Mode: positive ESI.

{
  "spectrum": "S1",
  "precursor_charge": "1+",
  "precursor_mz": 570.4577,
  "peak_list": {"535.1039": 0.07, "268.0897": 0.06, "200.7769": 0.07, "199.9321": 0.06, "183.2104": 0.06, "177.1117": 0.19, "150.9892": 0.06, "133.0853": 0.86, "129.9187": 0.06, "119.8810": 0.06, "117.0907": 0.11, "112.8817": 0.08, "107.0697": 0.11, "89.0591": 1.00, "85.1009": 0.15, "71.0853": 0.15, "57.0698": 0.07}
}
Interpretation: C29H64NO9+; most likely C29H60O9 as [M+NH4]+. No structure assigned. Confidence 0.90. RT = 626 s.
Structure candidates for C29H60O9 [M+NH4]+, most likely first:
12% CCCCCCCCCCCCCOCCOCCOCCOCCOCCOCCOCCOCCO
10% CCCCCCCCCCCC(C)OCCOCCOCCOCCOCCOCCOCCOCCO
5% CCCCCCCCCCOCCOCCOCCOCCOCCOCCOCCOCCOC(C)C
3% CC(C)CCCCCCCCCCOCCOCCOCCOCCOCCOCCOCCOCCO
70% none of these
Assigned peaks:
183.2104 C13H27+
177.1117 C8H17O4+
133.0853 C6H13O3+
117.0907 C6H13O2+
107.0697 C4H11O3+
89.0591 C4H9O2+
85.1009 C6H13+
71.0853 C5H11+
57.0698 C4H9+

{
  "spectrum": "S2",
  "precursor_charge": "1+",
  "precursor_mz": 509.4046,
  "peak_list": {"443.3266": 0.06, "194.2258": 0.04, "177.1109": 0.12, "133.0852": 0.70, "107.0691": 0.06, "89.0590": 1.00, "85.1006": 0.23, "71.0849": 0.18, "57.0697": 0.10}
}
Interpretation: C27H57O8+; most likely C27H56O8 as [M+H]+. No structure assigned. Confidence 0.96. RT = 626 s.
Structure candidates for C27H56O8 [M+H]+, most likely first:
30% CCCCCCCCCCCCCOCCOCCOCCOCCOCCOCCOCCO
10% CC(C)CCCCCCCCCCOCCOCCOCCOCCOCCOCCOCCO
60% none of these
Assigned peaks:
107.0691 C4H11O3+
85.1006 C6H13+
71.0849 C5H11+
57.0697 C4H9+

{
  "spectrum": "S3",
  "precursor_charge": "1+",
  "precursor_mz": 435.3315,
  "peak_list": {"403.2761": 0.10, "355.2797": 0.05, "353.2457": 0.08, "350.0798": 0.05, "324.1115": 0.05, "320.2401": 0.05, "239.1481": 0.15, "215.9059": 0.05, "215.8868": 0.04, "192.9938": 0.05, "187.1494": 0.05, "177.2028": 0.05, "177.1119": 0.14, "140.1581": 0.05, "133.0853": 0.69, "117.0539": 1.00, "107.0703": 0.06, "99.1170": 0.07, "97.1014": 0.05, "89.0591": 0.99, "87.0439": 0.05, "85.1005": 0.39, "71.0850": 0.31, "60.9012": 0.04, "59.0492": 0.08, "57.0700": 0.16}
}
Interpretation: C23H47O7+; most likely C23H46O7 as [M+H]+. No structure assigned. Confidence 0.95. RT = 633 s.
Assigned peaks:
239.1481 C10H23O6+ loss of C13H24O
177.1119 C8H17O4+
133.0853 C6H13O3+
117.0539 C5H9O3+
107.0703 C4H11O3+
99.1170 C7H15+
97.1014 C7H13+
89.0591 C4H9O2+
87.0439 C4H7O2+
85.1005 C6H13+
71.0850 C5H11+
59.0492 C3H7O+
57.0700 C4H9+

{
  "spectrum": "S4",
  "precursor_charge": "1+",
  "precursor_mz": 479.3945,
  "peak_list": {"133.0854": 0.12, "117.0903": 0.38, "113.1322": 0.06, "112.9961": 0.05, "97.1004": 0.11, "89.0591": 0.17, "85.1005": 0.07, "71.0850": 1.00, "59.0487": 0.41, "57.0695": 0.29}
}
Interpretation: C26H55O7+; most likely C26H54O7 as [M+H]+. No structure assigned. Confidence 0.95. RT = 634 s.
Structure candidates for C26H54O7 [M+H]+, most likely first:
10% CCCCCCCCOCC(C)OCC(C)OCC(C)OCC(C)OCC(C)OCC(C)O (in silico)
7% CCCCC(CC)COCC(C)OCC(C)OCC(C)OCC(C)OCC(C)OCC(C)O (in silico)
5% CCCCCCCCOC(C)COC(C)COC(C)COC(C)COC(C)COC(C)CO
78% none of these
Assigned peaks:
117.0903 C6H13O2+
113.1322 C8H17+
97.1004 C7H13+
85.1005 C6H13+
71.0850 C5H11+
59.0487 C3H7O+
57.0695 C4H9+

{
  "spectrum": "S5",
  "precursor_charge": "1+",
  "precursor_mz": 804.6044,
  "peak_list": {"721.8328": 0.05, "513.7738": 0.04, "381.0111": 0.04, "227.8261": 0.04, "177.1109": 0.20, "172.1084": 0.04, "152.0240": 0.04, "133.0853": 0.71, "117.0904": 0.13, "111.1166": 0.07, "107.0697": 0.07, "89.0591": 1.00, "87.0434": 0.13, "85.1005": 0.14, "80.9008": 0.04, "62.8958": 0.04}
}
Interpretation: C40H86NO14+; most likely C40H82O14 as [M+NH4]+. No structure assigned. Confidence 0.90. RT = 636 s.
Structure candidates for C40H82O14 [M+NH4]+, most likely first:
49% CCCCCCCCCCCCCCOCCOCCOCCOCCOCCOCCOCCOCCOCCOCCOCCOCCOCCO
51% none of these
Assigned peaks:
177.1109 C8H17O4+
133.0853 C6H13O3+
117.0904 C6H13O2+
111.1166 C8H15+
107.0697 C4H11O3+
89.0591 C4H9O2+
87.0434 C4H7O2+
85.1005 C6H13+

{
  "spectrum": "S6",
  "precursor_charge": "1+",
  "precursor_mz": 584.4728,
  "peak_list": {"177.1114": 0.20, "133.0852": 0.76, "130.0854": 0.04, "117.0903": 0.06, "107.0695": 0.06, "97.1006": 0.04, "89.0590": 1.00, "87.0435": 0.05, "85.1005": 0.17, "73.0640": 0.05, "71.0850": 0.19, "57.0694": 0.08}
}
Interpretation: Level 3: related to the [M+NH4]+ ion of Polidocanol, CCCCCCCCCCCCOCCOCCOCCOCCOCCOCCOCCOCCOCCO, with -O (-15.9949 Da). Formula C30H62O9, [M+NH4]+. Most simply one oxygen fewer (a deoxy form), position undetermined. The formula is firmer than the structure. RT = 643 s.
Assigned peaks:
177.1114 C8H17O4+
133.0852 C6H13O3+
117.0903 C6H13O2+
107.0695 C4H11O3+
97.1006 C7H13+
89.0590 C4H9O2+
87.0435 C4H7O2+
85.1005 C6H13+
73.0640 C4H9O+
71.0850 C5H11+
57.0694 C4H9+

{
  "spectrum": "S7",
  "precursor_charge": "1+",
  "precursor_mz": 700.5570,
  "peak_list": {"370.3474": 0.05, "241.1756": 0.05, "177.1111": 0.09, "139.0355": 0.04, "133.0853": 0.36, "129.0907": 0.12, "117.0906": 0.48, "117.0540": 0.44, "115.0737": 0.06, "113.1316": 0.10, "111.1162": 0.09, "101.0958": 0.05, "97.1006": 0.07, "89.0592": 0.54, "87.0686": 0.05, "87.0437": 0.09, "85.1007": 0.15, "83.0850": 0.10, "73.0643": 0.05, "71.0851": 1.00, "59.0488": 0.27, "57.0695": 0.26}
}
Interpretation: C36H78NO11+; most likely C36H74O11 as [M+NH4]+. No structure assigned. Confidence 0.90. RT = 653 s.
Structure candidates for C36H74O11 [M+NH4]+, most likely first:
11% CCCCCCCCOCC(C)OCC(C)OCC(C)OCC(C)OCC(C)OCC(C)OCC(C)OCC(C)OCCOCCO (in silico)
89% none of these
Assigned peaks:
177.1111 C8H17O4+
133.0853 C6H13O3+
129.0907 C7H13O2+
117.0906 C6H13O2+
117.0540 C5H9O3+
113.1316 C8H17+
111.1162 C8H15+
101.0958 C6H13O+
97.1006 C7H13+
89.0592 C4H9O2+
87.0437 C4H7O2+
85.1007 C6H13+
83.0850 C6H11+
73.0643 C4H9O+
71.0851 C5H11+
59.0488 C3H7O+
57.0695 C4H9+

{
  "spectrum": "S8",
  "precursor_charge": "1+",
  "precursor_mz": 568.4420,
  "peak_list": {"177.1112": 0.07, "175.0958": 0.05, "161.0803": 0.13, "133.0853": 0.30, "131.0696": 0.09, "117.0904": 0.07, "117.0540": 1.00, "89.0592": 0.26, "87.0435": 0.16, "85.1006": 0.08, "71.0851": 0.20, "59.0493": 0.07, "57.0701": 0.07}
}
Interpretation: C29H62NO9+; most likely C29H58O9 as [M+NH4]+. No structure assigned. Confidence 0.97. RT = 653 s.
Assigned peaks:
177.1112 C8H17O4+
175.0958 C8H15O4+
161.0803 C7H13O4+
133.0853 C6H13O3+
131.0696 C6H11O3+
117.0904 C6H13O2+
117.0540 C5H9O3+
89.0592 C4H9O2+
87.0435 C4H7O2+
85.1006 C6H13+
71.0851 C5H11+
59.0493 C3H7O+
57.0701 C4H9+

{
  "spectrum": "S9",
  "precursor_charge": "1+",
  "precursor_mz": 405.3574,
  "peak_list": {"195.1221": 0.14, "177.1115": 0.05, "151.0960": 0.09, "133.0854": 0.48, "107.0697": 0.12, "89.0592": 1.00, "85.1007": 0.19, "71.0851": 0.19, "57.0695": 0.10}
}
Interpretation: C23H49O5+; most likely C23H48O5 as [M+H]+. No structure assigned. Confidence 0.99. RT = 659 s.
Structure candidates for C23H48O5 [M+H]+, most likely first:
30% 2-[2-[2-(2-pentadecoxyethoxy)ethoxy]ethoxy]ethanol, CCCCCCCCCCCCCCCOCCOCCOCCOCCO
4% CC(C)CCCC(C)CCCC(C)CCOCCOCCOCCOCCO
66% none of these
Assigned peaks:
195.1221 C8H19O5+
151.0960 C6H15O4+
107.0697 C4H11O3+
85.1007 C6H13+
71.0851 C5H11+
57.0695 C4H9+

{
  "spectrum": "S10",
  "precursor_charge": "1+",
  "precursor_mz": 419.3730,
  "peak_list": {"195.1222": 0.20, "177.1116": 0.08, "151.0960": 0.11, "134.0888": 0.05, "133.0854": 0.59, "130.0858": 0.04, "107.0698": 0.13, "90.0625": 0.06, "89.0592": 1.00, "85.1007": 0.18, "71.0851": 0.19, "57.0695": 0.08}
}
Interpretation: C24H51O5+; most likely C24H50O5 as [M+H]+. No structure assigned. Confidence 0.97. RT = 673 s.
Structure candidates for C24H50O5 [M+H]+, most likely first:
49% 2-[2-[2-(2-hexadecoxyethoxy)ethoxy]ethoxy]ethanol, CCCCCCCCCCCCCCCCOCCOCCOCCOCCO
51% none of these
Assigned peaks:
195.1222 C8H19O5+
151.0960 C6H15O4+
107.0698 C4H11O3+
85.1007 C6H13+
71.0851 C5H11+
57.0695 C4H9+

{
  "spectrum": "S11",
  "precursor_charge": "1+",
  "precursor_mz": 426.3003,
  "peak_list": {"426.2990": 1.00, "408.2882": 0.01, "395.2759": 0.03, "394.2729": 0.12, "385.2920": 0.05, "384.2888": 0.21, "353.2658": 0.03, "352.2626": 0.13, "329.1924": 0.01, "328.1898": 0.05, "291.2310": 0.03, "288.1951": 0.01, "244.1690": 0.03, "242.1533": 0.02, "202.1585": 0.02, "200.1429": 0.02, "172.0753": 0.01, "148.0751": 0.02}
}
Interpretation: C27H40NO3+; most likely C27H39NO3 as [M+H]+. No structure assigned. Confidence 0.80. RT = 675 s.
Assigned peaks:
426.2990 C27H40NO3+ precursor
408.2882 C27H38NO2+ loss of H2O
394.2729 C26H36NO2+ loss of CH4O
384.2888 C25H38NO2+ loss of C2H2O
352.2626 C24H34NO+ loss of C3H6O2
328.1898 C20H26NO3+ loss of C7H14
291.2310 C19H31O2+ loss of C8H9NO
288.1951 C18H26NO2+ loss of C9H14O
244.1690 C16H22NO+ loss of C11H18O2
242.1533 C16H20NO+ loss of C11H20O2
202.1585 C14H20N+
200.1429 C14H18N+
172.0753 C11H10NO+
148.0751 C9H10NO+

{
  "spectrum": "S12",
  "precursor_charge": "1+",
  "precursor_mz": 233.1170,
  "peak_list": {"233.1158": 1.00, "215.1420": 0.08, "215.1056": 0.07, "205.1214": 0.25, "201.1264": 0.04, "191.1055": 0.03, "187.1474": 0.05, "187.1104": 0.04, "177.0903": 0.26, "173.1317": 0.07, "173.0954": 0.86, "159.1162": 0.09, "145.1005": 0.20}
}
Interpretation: Ion formula C14H17O3+; adduct and structure open. Confidence 1.00. RT = 878 s.
Assigned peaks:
233.1158 C14H17O3+ precursor
215.1056 C14H15O2+ loss of H2O
205.1214 C13H17O2+ loss of CO
191.1055 C12H15O2+ loss of C2H2O
187.1104 C13H15O+ loss of CH2O2
177.0903 C11H13O2+ loss of C3H4O
173.0954 C12H13O+ loss of C2H4O2
159.1162 C12H15+ loss of C2H2O3
145.1005 C11H13+ loss of C3H4O3

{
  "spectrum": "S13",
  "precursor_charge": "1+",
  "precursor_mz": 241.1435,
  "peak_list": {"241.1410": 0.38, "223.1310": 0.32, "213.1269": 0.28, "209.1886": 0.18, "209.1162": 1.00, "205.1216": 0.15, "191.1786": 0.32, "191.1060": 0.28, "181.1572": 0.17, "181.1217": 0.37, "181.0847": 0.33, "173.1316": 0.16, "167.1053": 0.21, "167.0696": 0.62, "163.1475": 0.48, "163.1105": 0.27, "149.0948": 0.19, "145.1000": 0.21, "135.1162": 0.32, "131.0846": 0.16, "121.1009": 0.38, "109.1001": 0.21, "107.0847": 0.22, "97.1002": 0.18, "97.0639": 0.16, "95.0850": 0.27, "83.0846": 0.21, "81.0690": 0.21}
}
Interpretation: Ion formula C13H21O4+; adduct and structure open. Confidence 0.95. RT = 895 s.
Assigned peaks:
241.1410 C13H21O4+ precursor
223.1310 C13H19O3+ loss of H2O
209.1162 C12H17O3+ loss of CH4O
205.1216 C13H17O2+ loss of 2 H2O
191.1060 C12H15O2+ loss of CH6O2
181.1217 C11H17O2+ loss of C2H4O2
181.0847 C10H13O3+ loss of C3H8O
167.1053 C10H15O2+ loss of C3H6O2
167.0696 C9H11O3+ loss of C4H10O
163.1475 C12H19+ loss of CH2O4
163.1105 C11H15O+ loss of C2H6O3
149.0948 C10H13O+ loss of C3H8O3
145.1000 C11H13+ loss of C2H8O4
135.1162 C10H15+ loss of C3H6O4
131.0846 C10H11+ loss of C3H10O4
121.1009 C9H13+ loss of C4H8O4
109.1001 C8H13+ loss of C5H8O4
107.0847 C8H11+ loss of C5H10O4
97.1002 C7H13+ loss of C6H8O4
97.0639 C6H9O+ loss of C7H12O3
95.0850 C7H11+ loss of C6H10O4
83.0846 C6H11+ loss of C7H10O4
81.0690 C6H9+ loss of C7H12O4

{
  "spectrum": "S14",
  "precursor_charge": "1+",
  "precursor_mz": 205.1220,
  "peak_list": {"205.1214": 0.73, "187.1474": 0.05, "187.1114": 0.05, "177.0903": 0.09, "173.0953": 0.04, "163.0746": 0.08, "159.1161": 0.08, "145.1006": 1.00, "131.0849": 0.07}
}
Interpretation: Ion formula C13H17O2+; adduct and structure open. Confidence 1.00. RT = 902 s.
Assigned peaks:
205.1214 C13H17O2+ precursor
187.1114 C13H15O+ loss of H2O
177.0903 C11H13O2+ loss of C2H4
173.0953 C12H13O+ loss of CH4O
163.0746 C10H11O2+ loss of C3H6
159.1161 C12H15+ loss of CH2O2
145.1006 C11H13+ loss of C2H4O2
131.0849 C10H11+ loss of C3H6O2

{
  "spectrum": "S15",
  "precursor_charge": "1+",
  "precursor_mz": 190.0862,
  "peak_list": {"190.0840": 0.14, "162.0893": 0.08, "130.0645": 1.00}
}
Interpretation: C11H12NO2+; most likely C11H11NO2 as [M+H]+. No structure assigned. Confidence 0.95. RT = 903 s.
Assigned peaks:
190.0840 C11H12NO2+ precursor
130.0645 C9H8N+ loss of C2H4O2

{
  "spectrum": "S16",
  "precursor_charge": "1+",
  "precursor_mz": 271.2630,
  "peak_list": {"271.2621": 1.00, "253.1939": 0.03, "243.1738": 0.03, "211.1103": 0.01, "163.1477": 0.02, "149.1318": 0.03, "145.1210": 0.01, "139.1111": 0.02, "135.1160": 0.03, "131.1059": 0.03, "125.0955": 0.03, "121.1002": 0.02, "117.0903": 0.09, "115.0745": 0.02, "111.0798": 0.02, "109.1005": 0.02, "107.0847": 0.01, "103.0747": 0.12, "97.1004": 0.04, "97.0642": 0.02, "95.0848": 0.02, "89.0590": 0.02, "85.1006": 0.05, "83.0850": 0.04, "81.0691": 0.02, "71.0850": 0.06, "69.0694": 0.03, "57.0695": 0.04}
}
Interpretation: C17H35O2+; most likely C17H34O2 as [M+H]+. No structure assigned. Likely class: Fatty Acyls. Confidence 0.99. RT = 907 s.
Structure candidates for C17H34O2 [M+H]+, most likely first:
15% Methyl hexadecanoate, CCCCCCCCCCCCCCCC(=O)OC
85% none of these
Assigned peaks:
271.2621 C17H35O2+ precursor
149.1318 C11H17+ loss of C6H18O2
145.1210 C8H17O2+ loss of C9H18
139.1111 C9H15O+ loss of C8H20O
135.1160 C10H15+ loss of C7H20O2
131.1059 C7H15O2+ loss of C10H20
125.0955 C8H13O+ loss of C9H22O
121.1002 C9H13+ loss of C8H22O2
117.0903 C6H13O2+ loss of C11H22
115.0745 C6H11O2+ loss of C11H24
111.0798 C7H11O+ loss of C10H24O
109.1005 C8H13+ loss of C9H22O2
107.0847 C8H11+ loss of C9H24O2
103.0747 C5H11O2+ loss of C12H24
97.1004 C7H13+ loss of C10H22O2
97.0642 C6H9O+ loss of C11H26O
95.0848 C7H11+ loss of C10H24O2
85.1006 C6H13+ loss of C11H22O2
83.0850 C6H11+ loss of C11H24O2
81.0691 C6H9+ loss of C11H26O2
71.0850 C5H11+
69.0694 C5H9+
57.0695 C4H9+

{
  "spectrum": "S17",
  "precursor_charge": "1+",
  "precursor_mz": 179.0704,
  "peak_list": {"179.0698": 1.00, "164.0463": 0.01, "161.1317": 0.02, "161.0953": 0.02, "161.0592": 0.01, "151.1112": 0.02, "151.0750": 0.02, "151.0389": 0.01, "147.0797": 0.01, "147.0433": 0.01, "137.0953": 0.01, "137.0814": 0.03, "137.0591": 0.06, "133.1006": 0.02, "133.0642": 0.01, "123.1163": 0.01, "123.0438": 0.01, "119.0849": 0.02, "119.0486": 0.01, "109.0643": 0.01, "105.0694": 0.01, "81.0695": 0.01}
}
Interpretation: Ion formula C10H11O3+; adduct and structure open. Confidence 1.00. RT = 909 s.
Assigned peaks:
179.0698 C10H11O3+ precursor
161.0592 C10H9O2+ loss of H2O
151.0750 C9H11O2+ loss of CO
151.0389 C8H7O3+ loss of C2H4
147.0433 C9H7O2+ loss of CH4O
137.0591 C8H9O2+ loss of C2H2O
133.0642 C9H9O+ loss of CH2O2
123.0438 C7H7O2+ loss of C3H4O
119.0486 C8H7O+ loss of C2H4O2
109.0643 C7H9O+ loss of C3H2O2
105.0694 C8H9+ loss of C2H2O3
81.0695 C6H9+ loss of C4H2O3

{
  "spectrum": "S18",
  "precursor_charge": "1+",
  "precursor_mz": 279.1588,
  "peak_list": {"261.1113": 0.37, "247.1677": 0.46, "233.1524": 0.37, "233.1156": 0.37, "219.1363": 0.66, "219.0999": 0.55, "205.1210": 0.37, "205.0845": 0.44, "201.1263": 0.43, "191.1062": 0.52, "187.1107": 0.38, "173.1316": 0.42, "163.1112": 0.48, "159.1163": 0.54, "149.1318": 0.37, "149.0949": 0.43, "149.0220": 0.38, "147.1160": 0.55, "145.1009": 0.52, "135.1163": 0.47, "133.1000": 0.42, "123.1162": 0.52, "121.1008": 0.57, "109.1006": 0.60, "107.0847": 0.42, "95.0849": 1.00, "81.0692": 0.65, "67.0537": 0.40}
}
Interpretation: Ion formula C16H23O4+; adduct and structure open. Confidence 0.99. RT = 916 s.
Assigned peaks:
233.1524 C15H21O2+ loss of CH2O2
233.1156 C14H17O3+ loss of C2H6O
219.1363 C14H19O2+ loss of C2H4O2
219.0999 C13H15O3+ loss of C3H8O
205.1210 C13H17O2+ loss of C3H6O2
205.0845 C12H13O3+ loss of C4H10O
201.1263 C14H17O+ loss of C2H6O3
191.1062 C12H15O2+ loss of C4H8O2
187.1107 C13H15O+ loss of C3H8O3
173.1316 C13H17+ loss of C3H6O4
163.1112 C11H15O+ loss of C5H8O3
159.1163 C12H15+ loss of C4H8O4
149.1318 C11H17+ loss of C5H6O4
149.0949 C10H13O+ loss of C6H10O3
149.0220 C8H5O3+ loss of C8H18O
147.1160 C11H15+ loss of C5H8O4
145.1009 C11H13+ loss of C5H10O4
135.1163 C10H15+ loss of C6H8O4
133.1000 C10H13+ loss of C6H10O4
123.1162 C9H15+ loss of C7H8O4
121.1008 C9H13+ loss of C7H10O4
109.1006 C8H13+ loss of C8H10O4
107.0847 C8H11+ loss of C8H12O4
95.0849 C7H11+ loss of C9H12O4
81.0692 C6H9+ loss of C10H14O4
67.0537 C5H7+

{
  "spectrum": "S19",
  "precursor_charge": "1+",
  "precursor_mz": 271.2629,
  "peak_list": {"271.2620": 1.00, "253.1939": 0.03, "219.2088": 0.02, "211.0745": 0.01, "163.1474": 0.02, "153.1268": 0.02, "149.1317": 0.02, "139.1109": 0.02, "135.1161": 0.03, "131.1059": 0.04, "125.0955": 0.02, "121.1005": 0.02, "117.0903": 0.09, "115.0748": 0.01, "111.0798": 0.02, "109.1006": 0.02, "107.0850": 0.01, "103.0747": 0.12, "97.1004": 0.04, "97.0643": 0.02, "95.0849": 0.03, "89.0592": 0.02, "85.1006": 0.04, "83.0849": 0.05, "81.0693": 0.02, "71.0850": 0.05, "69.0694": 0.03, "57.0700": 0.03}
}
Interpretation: C17H35O2+; most likely C17H34O2 as [M+H]+. No structure assigned. Confidence 1.00. RT = 932 s.
Structure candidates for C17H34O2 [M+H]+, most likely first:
15% Methyl hexadecanoate, CCCCCCCCCCCCCCCC(=O)OC
85% none of these
Assigned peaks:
271.2620 C17H35O2+ precursor
219.2088 C16H27+ loss of CH8O2
149.1317 C11H17+ loss of C6H18O2
139.1109 C9H15O+ loss of C8H20O
135.1161 C10H15+ loss of C7H20O2
131.1059 C7H15O2+ loss of C10H20
125.0955 C8H13O+ loss of C9H22O
121.1005 C9H13+ loss of C8H22O2
117.0903 C6H13O2+ loss of C11H22
115.0748 C6H11O2+ loss of C11H24
111.0798 C7H11O+ loss of C10H24O
109.1006 C8H13+ loss of C9H22O2
107.0850 C8H11+ loss of C9H24O2
103.0747 C5H11O2+ loss of C12H24
97.1004 C7H13+ loss of C10H22O2
97.0643 C6H9O+ loss of C11H26O
95.0849 C7H11+ loss of C10H24O2
85.1006 C6H13+ loss of C11H22O2
83.0849 C6H11+ loss of C11H24O2
81.0693 C6H9+ loss of C11H26O2
71.0850 C5H11+
69.0694 C5H9+
57.0700 C4H9+

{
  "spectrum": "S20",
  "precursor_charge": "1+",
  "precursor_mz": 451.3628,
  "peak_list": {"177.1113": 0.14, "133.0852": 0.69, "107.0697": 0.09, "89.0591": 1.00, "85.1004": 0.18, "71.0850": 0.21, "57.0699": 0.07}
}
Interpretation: C24H51O7+; most likely C24H50O7 as [M+H]+. No structure assigned. Confidence 0.95. RT = 938 s.
Structure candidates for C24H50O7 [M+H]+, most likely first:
30% Hexaethylene glycol monododecyl ether, CCCCCCCCCCCCOCCOCCOCCOCCOCCOCCO
70% none of these
Assigned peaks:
107.0697 C4H11O3+
85.1004 C6H13+
71.0850 C5H11+
57.0699 C4H9+

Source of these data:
Source given for the study: environmental samples
Acquired on: LTQ Orbitrap Elite
Run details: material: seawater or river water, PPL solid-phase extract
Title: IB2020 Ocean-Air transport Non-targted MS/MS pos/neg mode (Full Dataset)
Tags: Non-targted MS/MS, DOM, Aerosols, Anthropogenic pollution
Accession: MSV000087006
